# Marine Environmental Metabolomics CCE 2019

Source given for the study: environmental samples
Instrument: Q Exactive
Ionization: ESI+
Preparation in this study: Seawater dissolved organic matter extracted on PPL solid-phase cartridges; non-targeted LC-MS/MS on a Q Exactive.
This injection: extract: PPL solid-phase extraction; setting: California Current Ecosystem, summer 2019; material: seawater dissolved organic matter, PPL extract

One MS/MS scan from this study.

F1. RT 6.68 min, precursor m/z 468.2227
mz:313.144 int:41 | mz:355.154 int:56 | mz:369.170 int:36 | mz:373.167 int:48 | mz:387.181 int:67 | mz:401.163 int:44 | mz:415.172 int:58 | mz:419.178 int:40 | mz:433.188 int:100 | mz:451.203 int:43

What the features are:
F1 (468.2227): Peaks explained: 433.188 C23H29O8+, 387.181 C22H27O6+, 373.167 C21H25O6+, 355.154 C21H23O5+. Ion C23H34NO9+, likely [M+NH4]+ of C23H30O9; structure open. (p = 0.93)
